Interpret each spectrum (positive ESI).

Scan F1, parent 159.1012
• 79.054=16 = C6H7+ (C2H8O3 lost)
• 83.005=1
• 87.044=2 = C4H7O2+ (C4H8O lost)
• 90.977=4
• 95.085=1 = C7H11+ (CH2O2 + H2O lost)
• 97.065=20 = C6H9O+ (C2H6O2 lost)
• 99.044=29 = C5H7O2+ (C3H8O lost)
• 113.059=1 = C6H9O2+ (C2H6O lost)
• 114.055=7
• 114.091=1
• 115.075=28 = C6H11O2+ (C2H4O lost)
• 125.961=1
• 128.951=2
• 135.945=1
• 141.091=13 = C8H13O2+ (H2O lost)
• 144.092=1
• 146.961=3
• 153.956=1
• 159.101=100 = C8H15O3+ (precursor)
Call: The ion is C8H15O3+. Likely class: Organooxygen compounds. It comes off at 166 s.

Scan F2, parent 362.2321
• 132.080=1
• 135.116=2
• 150.091=8 = C9H12NO+
• 163.099=1
• 176.107=2
• 177.115=1
• 182.117=1
• 194.117=58 = C11H16NO2+
• 202.122=2
• 208.133=1
• 215.130=1
• 233.141=1
• 234.112=4 = C13H16NO3+
• 240.174=1
• 256.169=1
• 260.164=1
• 271.192=9 = C18H25NO+•
• 298.216=1
• 311.185=2
• 316.226=22 = C20H30NO2+ (CH2O2 lost)
• 344.222=16 = C21H30NO3+ (H2O lost)
• 362.232=100 = C21H32NO4+ (precursor)
Call: C21H32NO4+; most likely C21H31NO4 as [M+H]+. No structure assigned. It comes off at 171 s.

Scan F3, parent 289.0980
• 91.054=2
• 121.065=1
• 122.068=1
• 129.070=5 = C10H9+
• 131.085=17 = C10H11+
• 147.080=1
• 201.046=7
• 207.117=3
• 219.057=88
• 243.093=4
• 253.077=1
• 271.088=100
• 289.098=13 = C16H18O3P+ (precursor)
Call: C16H18O3P+; most likely C16H17O3P as [M+H]+. No structure assigned. It comes off at 176 s.
Possible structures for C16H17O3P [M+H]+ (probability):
- 3-diphenylphosphoryl-2-methylpropanoic acid, CC(CP(=O)(c1ccccc1)c1ccccc1)C(=O)O, p=17%
- 2-diphenylphosphorylbutanoic acid, CCC(C(=O)O)P(=O)(c1ccccc1)c1ccccc1, p=12%
- 2-diphenylphosphoryl-1-[(2S)-oxiran-2-yl]ethanol, O=P(CC(O)C1CO1)(c1ccccc1)c1ccccc1, p=8%
- 4-diphenylphosphorylbut-3-ene-1,2-diol, O=P(C=CC(O)CO)(c1ccccc1)c1ccccc1, p=7%
- something else, p=56%

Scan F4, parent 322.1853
• 87.044=4
• 89.060=7 = C4H9O2+
• 113.060=100 = C6H9O2+
• 131.070=15 = C6H11O3+
• 133.086=23 = C6H13O3+
• 191.127=4
• 219.123=9 = C10H19O5+
• 237.133=5 = C10H21O6+ (C4H7NO lost)
• 277.164=2
• 305.158=1
• 322.186=1 = C14H28NO7+ (precursor)
Call: C14H28NO7+; most likely C14H24O7 as [M+NH4]+. No structure assigned. It comes off at 178 s.

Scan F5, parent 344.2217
• 224.106=3
• 225.114=3 = C15H15NO+•
• 226.122=11 = C15H16NO+
• 238.122=1
• 239.130=2
• 240.138=2 = C16H18NO+
• 252.138=3
• 255.161=2
• 258.148=1
• 266.153=5 = C18H20NO+ (C3H10O2 lost)
• 268.134=3
• 268.169=32 = C18H22NO+ (C3H8O2 lost)
• 280.169=1
• 281.177=4 = C19H23NO+•
• 282.184=2 = C19H24NO+ (C2H6O2 lost)
• 284.164=2 = C18H22NO2+ (C3H8O lost)
• 296.164=1
• 299.187=16 = C19H25NO2+•
• 300.195=4 = C19H26NO2+ (C2H4O lost)
• 308.201=1
• 326.211=9 = C21H28NO2+ (H2O lost)
• 344.222=100 = C21H30NO3+ (precursor)
Call: C21H30NO3+; most likely C21H29NO3 as [M+H]+. No structure assigned. It comes off at 191 s.

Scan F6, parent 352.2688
• 85.065=100 = C5H9O+
• 101.060=4 = C5H9O2+
• 113.060=3
• 117.091=2
• 119.049=3
• 120.052=3
• 143.107=68 = C8H15O2+
• 147.044=38
• 148.047=30
• 159.101=2
• 201.148=9
• 203.062=2
• 219.174=1
• 335.242=13 = C17H35O6+ (NH3 lost)
Call: C17H38NO6+; most likely C17H34O6 as [M+NH4]+. No structure assigned. It comes off at 194 s.
Possible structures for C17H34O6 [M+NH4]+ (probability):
- C=COCC(C)OCC(C)OCC(C)OCC(C)OCC(C)O, p=44%
- C=COC(C)COC(C)COC(C)COC(C)COC(C)CO, p=3%
- CC(O)COC(C)COC(C)COC(C)COCC1CCCO1, p=3%
- something else, p=50%

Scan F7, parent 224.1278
• 107.073=2
• 108.080=4 = C7H10N+
• 120.080=18 = C8H10N+
• 132.080=5 = C9H10N+ (C3H8O3 lost)
• 133.088=14
• 134.060=4
• 134.096=9 = C9H12N+ (C3H6O3 lost)
• 135.104=3
• 136.112=2 = C9H14N+ (C3H4O3 lost)
• 151.062=3
• 151.099=6 = C9H13NO+•
• 152.070=5 = C8H10NO2+ (C4H8O lost)
• 152.107=3 = C9H14NO+ (C3H4O2 lost)
• 160.075=2
• 162.127=3 = C11H16N+ (CH2O3 lost)
• 164.107=2
• 178.086=55 = C10H12NO2+ (C2H6O lost)
• 179.094=11 = C10H13NO2+•
• 180.101=5 = C10H14NO2+ (C2H4O lost)
• 196.096=10 = C10H14NO3+ (C2H4 lost)
• 206.117=20 = C12H16NO2+ (H2O lost)
• 224.128=100 = C12H18NO3+ (precursor)
Call: Level 3: related to the [M+H]+ ion of 2-(N-Ethyl-m-toluidino)ethanol, CCN(CCO)c1cccc(C)c1, with +CO2 (+43.9898 Da). So [M+H]+ of C12H17NO3. Treat the relationship as a lead only. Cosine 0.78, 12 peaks. It comes off at 197 s.

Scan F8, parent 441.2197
• 88.039=3
• 113.060=9 = C6H9O2+
• 114.063=2
• 228.159=1
• 250.141=4
• 255.170=4 = C13H23N2O3+
• 268.151=2
• 277.152=4
• 317.207=6 = C15H29N2O5+
• 336.178=50 = C16H27NNaO5+
• 339.189=100 = C15H28N2NaO5+
• 441.220=54 = C19H34N2NaO8+ (precursor)
Call: C19H34N2NaO8+; most likely C19H34N2O8 as [M+Na]+. No structure assigned. It comes off at 200 s.

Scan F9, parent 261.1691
• 79.054=2
• 87.080=4
• 97.065=20 = C6H9O+
• 115.075=100 = C6H11O2+
• 129.091=49 = C7H13O2+
• 147.101=11 = C7H15O3+
• 151.075=3
• 177.127=3
Call: C13H25O5+; most likely C13H24O5 as [M+H]+. No structure assigned. It comes off at 202 s.

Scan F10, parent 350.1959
• 97.065=6 = C6H9O+
• 105.070=2
• 107.049=3
• 113.059=8 = C6H9O2+
• 115.075=31 = C6H11O2+
• 123.043=4 = C7H7O2+
• 123.080=2
• 135.080=43 = C9H11O+
• 151.075=100 = C9H11O2+
• 159.102=2
• 183.101=6 = C10H15O3+
• 219.123=2
• 223.133=64 = C13H19O3+
• 229.143=2
• 304.154=4 = C17H22NO4+ (C2H6O lost)
• 315.178=1
Call: Ion formula probably C19H28NO5+. It comes off at 204 s.

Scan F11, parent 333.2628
• 79.054=4
• 81.070=16 = C6H9+
• 87.044=100 = C4H7O2+
• 93.070=6 = C7H9+
• 95.085=20 = C7H11+
• 97.065=9 = C6H9O+
• 107.085=5 = C8H11+
• 109.101=14 = C8H13+
• 115.075=44 = C6H11O2+
• 121.101=6 = C9H13+
• 123.117=7 = C9H15+
• 135.116=6 = C10H15+
• 141.091=6 = C8H13O2+
• 147.117=3
• 149.132=3
• 159.101=8 = C8H15O3+
• 161.132=3
• 185.051=3
• 203.061=5
• 261.221=10 = C18H29O+ (H8O4 lost)
• 273.169=4
• 279.231=28 = C18H31O2+ (3 H2O lost)
Call: C18H37O5+; most likely C18H36O5 as [M+H]+. No structure assigned. It comes off at 207 s.

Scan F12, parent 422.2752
• 79.054=2
• 97.065=8 = C6H9O+
• 99.044=3
• 101.059=2
• 113.060=2
• 115.075=58 = C6H11O2+
• 121.065=1
• 135.080=10 = C9H11O+
• 141.091=15 = C8H13O2+
• 151.075=2
• 152.079=2
• 159.101=100 = C8H15O3+
• 161.096=5 = C11H13O+
• 177.112=2
• 179.106=11 = C11H15O2+
• 223.132=1
• 273.169=30 = C14H25O5+
• 291.179=1
• 343.190=2
Call: C20H40NO8+; most likely C20H36O8 as [M+NH4]+. No structure assigned. It comes off at 210 s.
Possible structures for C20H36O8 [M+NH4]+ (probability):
- O=C(CCCCCOC(=O)CCCCCOC(=O)CCCCCO)OCCO, p=14%
- O=C(CCCCCO)OCCCCCC(=O)OCCOC(=O)CCCCCO (in silico), p=5%
- something else, p=81%

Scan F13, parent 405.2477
• 79.054=3
• 97.065=10 = C6H9O+
• 99.044=4 = C5H7O2+
• 115.075=64 = C6H11O2+
• 135.080=4
• 141.091=16 = C8H13O2+
• 159.101=100 = C8H15O3+
• 161.096=2
• 177.112=1
• 179.106=2
• 203.061=2
• 204.065=2
• 224.107=13
• 256.133=1
• 257.136=2
• 273.169=25 = C14H25O5+
• 284.128=2
• 285.131=4
• 307.002=4
• 359.138=1
Call: The ion is C20H37O8+. This ion alone may not settle the call. It comes off at 210 s.

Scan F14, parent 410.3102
• 85.065=100 = C5H9O+
• 86.096=2
• 101.060=4
• 113.060=1
• 117.091=4
• 143.107=69 = C8H15O2+
• 147.044=5 = C9H7O2+
• 159.102=3
• 175.133=1
• 201.148=14 = C11H21O3+
• 368.232=2
• 393.284=6 = C20H41O7+ (NH3 lost)
Call: Ion formula probably C20H44NO7+. It comes off at 216 s.

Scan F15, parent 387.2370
• 79.054=5 = C6H7+
• 97.065=22 = C6H9O+
• 99.044=23 = C5H7O2+
• 113.060=29 = C6H9O2+
• 115.075=88 = C6H11O2+
• 141.091=58 = C8H13O2+
• 159.101=100 = C8H15O3+
• 203.062=1
• 219.057=3
• 255.158=6 = C14H23O4+
• 257.185=2
• 273.169=8 = C14H25O5+
Call: Ion formula probably C20H35O7+. It comes off at 216 s.

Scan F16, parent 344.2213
• 113.060=10 = C6H9O2+
• 114.063=5
• 120.081=5 = C8H10N+
• 121.088=2
• 133.088=2
• 135.104=2
• 146.096=3 = C10H12N+
• 151.099=5
• 164.107=10 = C10H14NO+
• 177.127=2 = C12H17O+
• 223.112=3
• 226.122=3 = C15H16NO+
• 240.138=4 = C16H18NO+
• 253.146=4
• 266.153=4 = C18H20NO+ (C3H10O2 lost)
• 268.169=56 = C18H22NO+ (C3H8O2 lost)
• 282.185=2
• 283.192=3
• 299.187=23 = C19H25NO2+•
• 300.195=3 = C19H26NO2+ (C2H4O lost)
• 326.211=16 = C21H28NO2+ (H2O lost)
• 344.222=100 = C21H30NO3+ (precursor)
Call: C21H30NO3+; most likely C21H29NO3 as [M+H]+. No structure assigned. It comes off at 219 s.

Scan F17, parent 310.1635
• 83.049=4
• 101.060=100 = C5H9O2+
• 103.039=2
• 127.075=4
• 145.086=9 = C7H13O3+
• 147.080=4
• 150.055=1
• 161.096=3
• 173.044=2
• 175.111=4
• 178.086=6 = C10H12NO2+
• 202.086=4
• 203.106=1
• 220.097=1
• 231.101=2
• 248.128=11 = C14H18NO3+ (C2H6O2 lost)
• 264.122=51 = C14H18NO4+ (C2H6O lost)
• 275.127=1
• 310.168=2 = C16H24NO5+ (precursor)
Call: The ion is C16H24NO5+. It comes off at 220 s.

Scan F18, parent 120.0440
• 75.977=2
• 79.986=2
• 92.049=12 = C6H6N+ (CO lost)
• 102.091=4
• 110.060=4
• 120.044=100 = C7H6NO+ (precursor)
Call: C7H6NO+; most likely C7H5NO as [M+H]+. No structure assigned. It comes off at 221 s.
Possible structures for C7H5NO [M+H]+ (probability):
- Anthranil, c1ccc2nocc2c1, p=32%
- 2-Hydroxybenzonitrile, N#Cc1ccccc1O, p=5%
- Benzisoxazole, c1ccc2oncc2c1, p=5%
- something else, p=58%

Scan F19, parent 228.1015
• 81.070=9 = C6H9+
• 83.086=7
• 91.054=65 = C7H7+
• 93.070=2
• 95.085=21
• 97.065=2
• 97.101=4
• 105.070=1
• 107.085=1
• 109.101=13
• 111.081=2
• 119.085=4
• 123.117=2
• 133.101=4
• 140.034=1
• 147.117=2
• 150.055=6 = C8H8NO2+ (C6H6 lost)
• 151.148=2
• 175.148=11
• 193.158=5
• 210.091=100 = C14H12NO+ (H2O lost)
• 228.102=59 = C14H14NO2+ (precursor)
Call: The ion is C14H14NO2+. It comes off at 226 s.

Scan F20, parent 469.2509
• 88.039=1
• 113.059=13 = C6H9O2+
• 129.052=4 = C4H10NaO3+
• 255.170=1
• 277.151=6 = C13H22N2NaO3+
• 339.188=1
• 381.236=7 = C18H34N2NaO5+ (C3H4O3 lost)
• 383.215=59 = C17H32N2NaO6+ (C4H6O2 lost)
• 425.262=3 = C20H38N2NaO6+ (CO2 lost)
• 469.251=100 = C21H38N2NaO8+ (precursor)
Call: C21H38N2NaO8+; most likely C21H38N2O8 as [M+Na]+. No structure assigned. It comes off at 227 s.

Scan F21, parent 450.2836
• 87.044=10 = C4H7O2+
• 89.060=7
• 91.054=2
• 107.049=8 = C7H7O+
• 113.060=17 = C6H9O2+
• 115.075=13 = C6H11O2+
• 121.064=3
• 133.086=4
• 135.080=92 = C9H11O+
• 136.084=31
• 151.076=2
• 163.075=4
• 179.106=100 = C11H15O2+
• 180.110=22
• 207.102=3
• 223.133=32 = C13H19O3+
• 224.137=17
• 267.158=8 = C15H23O4+
• 268.163=2
• 322.106=2
• 363.189=7
• 450.287=22 = C25H40NO6+ (precursor)
Call: C25H40NO6+; most likely C25H36O6 as [M+NH4]+. No structure assigned. It comes off at 228 s.

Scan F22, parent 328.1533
• 89.060=18
• 91.054=3
• 104.049=4 = C7H6N+
• 105.034=2
• 115.075=3
• 133.065=4 = C9H9O+
• 133.086=3
• 133.101=2
• 135.080=11 = C9H11O+
• 137.059=6 = C8H9O2+
• 158.096=6 = C11H12N+
• 161.096=11 = C11H13O+
• 177.112=2
• 179.106=5 = C11H15O2+
• 205.122=3
• 213.091=6 = C14H13O2+
• 226.086=2
• 228.101=3 = C14H14NO2+
• 265.122=2
• 282.148=84 = C18H20NO2+ (CH2O2 lost)
• 311.184=18
• 328.154=100 = C19H22NO4+ (precursor)
Call: C19H22NO4+; most likely C19H21NO4 as [M+H]+. No structure assigned. It comes off at 229 s.

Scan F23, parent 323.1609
• 81.070=3
• 83.086=59 = C6H11+
• 87.044=13 = C4H7O2+
• 97.101=18 = C7H13+
• 98.984=100 = H4O4P+
• 116.995=2
• 323.163=1 = C14H28O6P+ (precursor)
Call: C14H28O6P+; most likely C14H27O6P as [M+H]+. No structure assigned. It comes off at 229 s.
Possible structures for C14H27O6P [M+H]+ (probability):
- 10-Methacryloyloxydecyl dihydrogen phosphate, C=C(C)C(=O)OCCCCCCCCCCOP(=O)(O)O, p=46%
- 10-phosphonooxydecyl but-2-enoate, CC=CC(=O)OCCCCCCCCCCOP(=O)(O)O, p=10%
- 2-phosphonooxydecyl 2-methylprop-2-enoate, C=C(C)C(=O)OCC(CCCCCCCC)OP(=O)(O)O, p=3%
- something else, p=41%

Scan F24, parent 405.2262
• 89.060=3
• 95.049=1
• 107.049=10 = C7H7O+
• 121.065=1
• 135.080=100 = C9H11O+
• 161.096=1
• 223.133=13 = C13H19O3+
Call: The ion is C23H33O6+. It comes off at 229 s.

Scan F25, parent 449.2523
• 89.060=8
• 95.049=1
• 107.049=9 = C7H7O+
• 121.065=1
• 133.065=1
• 133.086=5
• 135.080=100 = C9H11O+
• 161.096=6 = C11H13O+
• 179.106=42 = C11H15O2+
• 223.133=62 = C13H19O3+
• 267.158=9 = C15H23O4+
• 311.185=1
Call: C25H37O7+; most likely C25H36O7 as [M+H]+. No structure assigned. It comes off at 231 s.
Possible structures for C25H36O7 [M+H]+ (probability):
- CC(C)(c1ccc(OCCOCCO)cc1)c1ccc(OCCOCCOCCO)cc1 (in silico), p=14%
- CC(C)(c1ccc(OCCOCCO)cc1)c1ccc(OCCOCCO)c(CCO)c1, p=7%
- CC(C)(c1ccc(OCCO)cc1)c1ccc(OCCOCCOCCOCCO)cc1 (in silico), p=5%
- something else, p=74%

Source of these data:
Source: Homo sapiens
MS platform: Q Exactive
Clinical group: no disease reported
Method: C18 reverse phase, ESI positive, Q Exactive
Material: tooth powder
Extract: methanol-water (1:1)
Data set: phase2 1000 teeth
